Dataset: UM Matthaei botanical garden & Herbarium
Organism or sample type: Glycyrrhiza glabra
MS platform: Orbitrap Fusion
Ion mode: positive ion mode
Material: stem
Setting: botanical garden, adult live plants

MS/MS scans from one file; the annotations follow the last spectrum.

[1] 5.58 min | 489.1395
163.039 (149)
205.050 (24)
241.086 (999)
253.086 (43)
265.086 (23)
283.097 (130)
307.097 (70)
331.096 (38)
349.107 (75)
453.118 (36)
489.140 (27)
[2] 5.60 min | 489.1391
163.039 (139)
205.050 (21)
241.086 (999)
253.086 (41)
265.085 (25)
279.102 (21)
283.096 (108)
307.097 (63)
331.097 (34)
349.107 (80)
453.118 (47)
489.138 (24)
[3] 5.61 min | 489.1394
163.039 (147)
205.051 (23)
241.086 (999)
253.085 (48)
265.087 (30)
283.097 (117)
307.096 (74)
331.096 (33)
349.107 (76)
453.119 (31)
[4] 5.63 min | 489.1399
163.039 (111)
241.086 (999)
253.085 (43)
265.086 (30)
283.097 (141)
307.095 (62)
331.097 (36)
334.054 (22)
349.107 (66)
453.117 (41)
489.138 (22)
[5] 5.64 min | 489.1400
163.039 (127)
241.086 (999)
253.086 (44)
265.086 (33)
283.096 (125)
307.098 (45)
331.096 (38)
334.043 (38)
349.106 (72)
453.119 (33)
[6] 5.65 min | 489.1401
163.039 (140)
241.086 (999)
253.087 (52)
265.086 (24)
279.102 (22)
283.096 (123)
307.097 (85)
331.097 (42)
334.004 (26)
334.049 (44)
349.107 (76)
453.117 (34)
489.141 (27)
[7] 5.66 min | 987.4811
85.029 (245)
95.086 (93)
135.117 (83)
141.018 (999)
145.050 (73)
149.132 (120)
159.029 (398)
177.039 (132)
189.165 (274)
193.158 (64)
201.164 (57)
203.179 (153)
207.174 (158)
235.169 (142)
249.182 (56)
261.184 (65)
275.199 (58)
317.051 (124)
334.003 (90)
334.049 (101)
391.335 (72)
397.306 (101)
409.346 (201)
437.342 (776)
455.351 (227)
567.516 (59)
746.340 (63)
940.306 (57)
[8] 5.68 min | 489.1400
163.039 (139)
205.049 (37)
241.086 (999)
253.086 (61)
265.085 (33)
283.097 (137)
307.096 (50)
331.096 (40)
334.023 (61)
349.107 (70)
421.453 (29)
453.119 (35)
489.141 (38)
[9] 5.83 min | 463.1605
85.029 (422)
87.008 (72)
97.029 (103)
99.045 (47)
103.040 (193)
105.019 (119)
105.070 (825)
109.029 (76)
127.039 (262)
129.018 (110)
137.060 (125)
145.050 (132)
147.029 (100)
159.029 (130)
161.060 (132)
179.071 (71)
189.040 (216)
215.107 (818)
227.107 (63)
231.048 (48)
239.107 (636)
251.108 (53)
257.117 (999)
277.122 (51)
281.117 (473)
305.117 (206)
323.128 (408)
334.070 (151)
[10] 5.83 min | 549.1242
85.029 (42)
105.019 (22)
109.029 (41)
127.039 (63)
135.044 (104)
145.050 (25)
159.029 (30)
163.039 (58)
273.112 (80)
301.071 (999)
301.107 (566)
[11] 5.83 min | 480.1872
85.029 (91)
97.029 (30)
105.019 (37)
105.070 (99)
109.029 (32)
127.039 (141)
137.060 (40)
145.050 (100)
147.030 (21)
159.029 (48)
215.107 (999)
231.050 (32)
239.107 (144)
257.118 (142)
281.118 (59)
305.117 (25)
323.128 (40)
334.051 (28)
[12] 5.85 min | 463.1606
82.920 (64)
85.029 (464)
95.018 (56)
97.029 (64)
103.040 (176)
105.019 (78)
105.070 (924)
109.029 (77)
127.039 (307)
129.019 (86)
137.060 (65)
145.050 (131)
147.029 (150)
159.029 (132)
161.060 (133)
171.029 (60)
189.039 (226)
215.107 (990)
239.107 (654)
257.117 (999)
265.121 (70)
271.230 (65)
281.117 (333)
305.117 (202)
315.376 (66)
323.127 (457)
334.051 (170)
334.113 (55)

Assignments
1 (489.1395): The ion is C24H25O11+.
Annotated peaks: m/z 489.140 C24H25O11+ precursor; m/z 349.107 C21H17O5+; m/z 307.097 C19H15O4+; m/z 283.097 C17H15O4+; m/z 253.086 C16H13O3+; m/z 241.086 C15H13O3+; m/z 163.039 C9H7O3+
2 (489.1391): The ion is C24H25O11+.
Annotated peaks: m/z 489.138 C24H25O11+ precursor; m/z 453.118 C24H21O9+ loss of 2 H2O; m/z 349.107 C21H17O5+; m/z 307.097 C19H15O4+; m/z 283.096 C17H15O4+; m/z 253.086 C16H13O3+; m/z 241.086 C15H13O3+; m/z 163.039 C9H7O3+
3 (489.1394): The ion is C24H25O11+.
Annotated peaks: m/z 349.107 C21H17O5+; m/z 307.096 C19H15O4+; m/z 283.097 C17H15O4+; m/z 253.085 C16H13O3+; m/z 241.086 C15H13O3+; m/z 163.039 C9H7O3+
4 (489.1399): The ion is C24H25O11+.
Annotated peaks: m/z 489.138 C24H25O11+ precursor; m/z 453.117 C24H21O9+ loss of 2 H2O; m/z 349.107 C21H17O5+; m/z 307.095 C19H15O4+; m/z 283.097 C17H15O4+; m/z 253.085 C16H13O3+; m/z 241.086 C15H13O3+; m/z 163.039 C9H7O3+
5 (489.1400): Likely formula C24H24O11 ([M+H]+, ion C24H25O11+).
Annotated peaks: m/z 349.106 C21H17O5+; m/z 307.098 C19H15O4+; m/z 283.096 C17H15O4+; m/z 253.086 C16H13O3+; m/z 241.086 C15H13O3+; m/z 163.039 C9H7O3+
6 (489.1401): Likely formula C24H24O11 ([M+H]+, ion C24H25O11+).
Annotated peaks: m/z 489.141 C24H25O11+ precursor; m/z 349.107 C21H17O5+; m/z 331.097 C21H15O4+; m/z 307.097 C19H15O4+; m/z 283.096 C17H15O4+; m/z 253.087 C16H13O3+; m/z 241.086 C15H13O3+; m/z 163.039 C9H7O3+
7 (987.4811): Likely formula C48H74O21 ([M+H]+, ion C48H75O21+). Class: Prenol lipids.
Annotated peaks: m/z 567.516 C39H67O2+; m/z 455.351 C30H47O3+; m/z 437.342 C30H45O2+; m/z 409.346 C29H45O+; m/z 391.335 C29H43+; m/z 334.049 C19H10O6+•; m/z 317.051 C12H13O10+; m/z 275.199 C18H27O2+; m/z 261.184 C17H25O2+; m/z 235.169 C15H23O2+; m/z 207.174 C14H23O+; m/z 203.179 C15H23+; m/z 201.164 C15H21+; m/z 189.165 C14H21+; m/z 177.039 C6H9O6+; m/z 159.029 C6H7O5+; m/z 149.132 C11H17+; m/z 145.050 C6H9O4+; m/z 141.018 C6H5O4+; m/z 135.117 C10H15+; m/z 95.086 C7H11+; m/z 85.029 C4H5O2+
8 (489.1400): Likely formula C24H24O11 ([M+H]+, ion C24H25O11+).
Annotated peaks: m/z 489.141 C24H25O11+ precursor; m/z 349.107 C21H17O5+; m/z 331.096 C21H15O4+; m/z 307.096 C19H15O4+; m/z 283.097 C17H15O4+; m/z 253.086 C16H13O3+; m/z 241.086 C15H13O3+; m/z 163.039 C9H7O3+
9 (463.1605): Likely formula C23H26O10 ([M+H]+, ion C23H27O10+).
Annotated peaks: m/z 334.070 C16H14O8+•; m/z 323.128 C20H19O4+; m/z 305.117 C20H17O3+; m/z 281.117 C18H17O3+; m/z 277.122 C19H17O2+; m/z 257.117 C16H17O3+; m/z 251.108 C17H15O2+; m/z 239.107 C16H15O2+; m/z 227.107 C15H15O2+; m/z 215.107 C14H15O2+; m/z 189.040 C7H9O6+; m/z 179.071 C10H11O3+; m/z 161.060 C10H9O2+; m/z 159.029 C6H7O5+; m/z 147.029 C5H7O5+; m/z 145.050 C6H9O4+; m/z 137.060 C8H9O2+; m/z 129.018 C5H5O4+; m/z 127.039 C6H7O3+; m/z 109.029 C6H5O2+; m/z 105.070 C8H9+; m/z 105.019 C3H5O4+; m/z 103.040 C4H7O3+; m/z 99.045 C5H7O2+; m/z 97.029 C5H5O2+; m/z 87.008 C3H3O3+; m/z 85.029 C4H5O2+
Possible structures for C23H26O10 [M+H]+ (probability): O=C(O)CC(=O)OCC1OC(Oc2cc(O)cc(CCc3ccccc3)c2)C(O)C(O)C1O (in silico) 0.19; something else 0.81
10 (549.1242): Likely formula C25H24O14 ([M+H]+, ion C25H25O14+).
Annotated peaks: m/z 301.107 C17H17O5+; m/z 301.071 C16H13O6+; m/z 273.112 C16H17O4+; m/z 163.039 C9H7O3+; m/z 135.044 C8H7O2+; m/z 127.039 C6H7O3+; m/z 109.029 C6H5O2+; m/z 85.029 C4H5O2+
11 (480.1872): Likely formula C23H26O10 ([M+NH4]+, ion C23H30NO10+).
Annotated peaks: m/z 323.128 C20H19O4+; m/z 281.118 C18H17O3+; m/z 257.118 C16H17O3+; m/z 239.107 C16H15O2+; m/z 215.107 C14H15O2+; m/z 159.029 C6H7O5+; m/z 145.050 C6H9O4+; m/z 137.060 C8H9O2+; m/z 127.039 C6H7O3+; m/z 105.070 C8H9+; m/z 85.029 C4H5O2+
Possible structures for C23H26O10 [M+NH4]+ (probability): O=C(O)CC(=O)OCC1OC(Oc2cc(O)cc(CCc3ccccc3)c2)C(O)C(O)C1O (in silico) 0.20; something else 0.80
12 (463.1606): Likely formula C23H26O10 ([M+H]+, ion C23H27O10+).
Annotated peaks: m/z 323.127 C20H19O4+; m/z 305.117 C20H17O3+; m/z 281.117 C18H17O3+; m/z 265.121 C18H17O2+; m/z 257.117 C16H17O3+; m/z 239.107 C16H15O2+; m/z 215.107 C14H15O2+; m/z 189.039 C7H9O6+; m/z 171.029 C7H7O5+; m/z 161.060 C10H9O2+; m/z 159.029 C6H7O5+; m/z 147.029 C5H7O5+; m/z 145.050 C6H9O4+; m/z 137.060 C8H9O2+; m/z 129.019 C5H5O4+; m/z 127.039 C6H7O3+; m/z 109.029 C6H5O2+; m/z 105.070 C8H9+; m/z 105.019 C3H5O4+; m/z 103.040 C4H7O3+; m/z 97.029 C5H5O2+; m/z 85.029 C4H5O2+
Possible structures for C23H26O10 [M+H]+ (probability): O=C(O)CC(=O)OCC1OC(Oc2cc(O)cc(CCc3ccccc3)c2)C(O)C(O)C1O (in silico) 0.19; something else 0.81
